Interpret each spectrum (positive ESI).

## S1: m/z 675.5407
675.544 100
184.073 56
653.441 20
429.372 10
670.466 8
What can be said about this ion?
Lipid: SM 32:1;O2 (C37H75N2O6P, [M+H]+). Observed at 5.5 min.
Peak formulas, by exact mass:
184.073 C5H15NO4P+
675.544 C37H76N2O6P+ precursor

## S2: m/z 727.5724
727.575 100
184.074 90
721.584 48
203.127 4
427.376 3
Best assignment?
sphingomyelin; SM 36:3;O2; C41H79N2O6P; [M+H]+. Only the total of carbons and double bonds is known. Observed at 5.6 min.
Peak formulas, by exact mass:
184.074 C5H15NO4P+
727.575 C41H80N2O6P+ precursor

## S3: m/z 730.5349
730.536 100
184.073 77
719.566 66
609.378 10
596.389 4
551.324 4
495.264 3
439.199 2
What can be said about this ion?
Lipid: PC 32:2 (C40H76NO8P, [M+H]+). Only the total of carbons and double bonds is known. Observed at 5.7 min.
Peak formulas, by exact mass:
184.073 C5H15NO4P+
730.536 C40H77NO8P+ precursor

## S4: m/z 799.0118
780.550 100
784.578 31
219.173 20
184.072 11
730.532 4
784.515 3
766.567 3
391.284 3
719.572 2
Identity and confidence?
Unknown. Observed at 5.7 min.

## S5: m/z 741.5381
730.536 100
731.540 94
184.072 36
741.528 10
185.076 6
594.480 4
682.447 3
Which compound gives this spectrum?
Unassigned. Observed at 5.9 min.

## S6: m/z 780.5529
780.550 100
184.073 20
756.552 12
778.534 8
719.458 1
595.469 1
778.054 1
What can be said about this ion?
PC 36:5, C44H78NO8P, [M+H]+; phosphatidylcholine by its class-specific fragments. Observed at 5.9 min.
Peak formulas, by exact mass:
184.073 C5H15NO4P+
780.550 C44H79NO8P+ precursor

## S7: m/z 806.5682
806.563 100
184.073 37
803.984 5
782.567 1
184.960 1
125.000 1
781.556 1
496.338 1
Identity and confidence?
Level 3: PC 38:6 | C46H80NO8P | [M+H]+. Only the total of carbons and double bonds is known. Observed at 6.3 min.
Peak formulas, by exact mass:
184.073 C5H15NO4P+
806.563 C46H81NO8P+ precursor

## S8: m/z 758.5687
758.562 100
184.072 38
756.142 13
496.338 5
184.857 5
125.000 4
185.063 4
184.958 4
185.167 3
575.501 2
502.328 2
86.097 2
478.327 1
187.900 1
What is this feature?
phosphatidylcholine; PC 34:2; C42H80NO8P; [M+H]+. Only the total of carbons and double bonds is known. Observed at 6.4 min.
Peak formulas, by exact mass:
86.097 C5H12N+
125.000 C2H6O4P+
184.072 C5H15NO4P+
496.338 C24H51NO7P+
502.328 C26H49NO6P+
575.501 C37H67O4+
758.562 C42H81NO8P+ precursor

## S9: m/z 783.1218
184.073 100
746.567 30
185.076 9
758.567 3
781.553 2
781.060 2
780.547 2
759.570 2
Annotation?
Not annotated. Observed at 6.6 min.

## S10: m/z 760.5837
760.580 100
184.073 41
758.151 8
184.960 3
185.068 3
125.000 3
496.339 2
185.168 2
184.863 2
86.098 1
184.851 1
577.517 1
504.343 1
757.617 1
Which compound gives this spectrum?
Level 3: PC 34:1 | C42H82NO8P | [M+H]+. Only the total of carbons and double bonds is known. Observed at 6.9 min.
Peak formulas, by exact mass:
125.000 C2H6O4P+
184.073 C5H15NO4P+
496.339 C24H51NO7P+
760.580 C42H83NO8P+ precursor

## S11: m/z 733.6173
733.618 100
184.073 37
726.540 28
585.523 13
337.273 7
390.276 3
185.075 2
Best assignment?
Level 3: SM 36:0;O2 | C41H85N2O6P | [M+H]+. Sum composition; the individual chains are not resolved. Observed at 6.9 min.
Peak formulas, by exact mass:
184.073 C5H15NO4P+
733.618 C41H86N2O6P+ precursor

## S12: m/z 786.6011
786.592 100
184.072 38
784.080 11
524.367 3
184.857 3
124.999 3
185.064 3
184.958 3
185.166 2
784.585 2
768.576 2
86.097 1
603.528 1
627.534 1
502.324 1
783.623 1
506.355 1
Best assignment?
Fragments are those of a phosphatidylcholine. Mass fits PC 36:2, C44H84NO8P, as [M+H]+. Only the total of carbons and double bonds is known. Observed at 7.1 min.
Peak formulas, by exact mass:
124.999 C2H6O4P+
184.072 C5H15NO4P+
524.367 C26H55NO7P+
786.592 C44H85NO8P+ precursor

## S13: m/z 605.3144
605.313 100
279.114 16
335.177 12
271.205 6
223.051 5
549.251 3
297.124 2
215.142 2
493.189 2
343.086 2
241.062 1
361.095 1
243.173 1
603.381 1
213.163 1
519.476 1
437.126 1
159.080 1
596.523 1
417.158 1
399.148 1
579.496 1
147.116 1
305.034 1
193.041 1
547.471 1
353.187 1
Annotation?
[M+H]+ of C33H50O6P2. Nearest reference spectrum Bis (2,4-di-tert-butylphenyl) pentaerythritol diphosphite, CC(C)(C)c1ccc(OP2OCC3(CO2)COP(Oc2ccc(C(C)(C)C)cc2C(C)(C)C)OC3)c(C(C)(C)C)c1; the fit is partial, so an isomer is as likely. Observed at 7.3 min.
Peak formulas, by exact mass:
159.080 C11H11O+
213.163 C16H21+
215.142 C15H19O+
223.051 C11H12O3P+
243.173 C17H23O+
271.205 C19H27O+
605.313 C33H51O6P2+ precursor

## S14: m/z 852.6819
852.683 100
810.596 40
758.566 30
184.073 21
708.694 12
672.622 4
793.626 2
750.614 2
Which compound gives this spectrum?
Lipid: PC O-42:4 (C50H94NO7P, [M+H]+). Observed at 9.0 min.
Peak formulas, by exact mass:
184.073 C5H15NO4P+
750.614 C45H85NO5P+
852.683 C50H95NO7P+ precursor

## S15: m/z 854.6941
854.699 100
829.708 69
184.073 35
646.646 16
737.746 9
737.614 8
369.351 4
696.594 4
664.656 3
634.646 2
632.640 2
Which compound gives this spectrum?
Level 3: PC O-42:3 | C50H96NO7P | [M+H]+. Sum composition; the individual chains are not resolved. Observed at 9.1 min.
Peak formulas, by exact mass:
184.073 C5H15NO4P+
369.351 C27H45+
696.594 C38H83NO7P+
854.699 C50H97NO7P+ precursor

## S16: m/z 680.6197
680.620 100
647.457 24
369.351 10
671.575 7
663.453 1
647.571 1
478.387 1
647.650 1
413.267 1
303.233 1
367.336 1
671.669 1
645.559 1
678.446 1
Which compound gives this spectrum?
Unknown. Observed at 9.2 min.

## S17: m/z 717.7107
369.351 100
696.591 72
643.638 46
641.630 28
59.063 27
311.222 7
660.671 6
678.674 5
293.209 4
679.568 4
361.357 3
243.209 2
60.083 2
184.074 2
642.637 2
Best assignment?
Unknown. Observed at 9.3 min.

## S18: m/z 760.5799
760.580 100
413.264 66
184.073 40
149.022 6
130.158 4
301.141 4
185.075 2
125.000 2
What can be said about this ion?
Fragments are those of a phosphatidylcholine. Mass fits PC 34:1, C42H82NO8P, as [M+H]+. Only the total of carbons and double bonds is known. Observed at 9.7 min.
Peak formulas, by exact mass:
130.158 C8H20N+
149.022 C8H5O3+
184.073 C5H15NO4P+
760.580 C42H83NO8P+ precursor

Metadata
Sample origin: Homo sapiens
Run details: material: plasma
Project: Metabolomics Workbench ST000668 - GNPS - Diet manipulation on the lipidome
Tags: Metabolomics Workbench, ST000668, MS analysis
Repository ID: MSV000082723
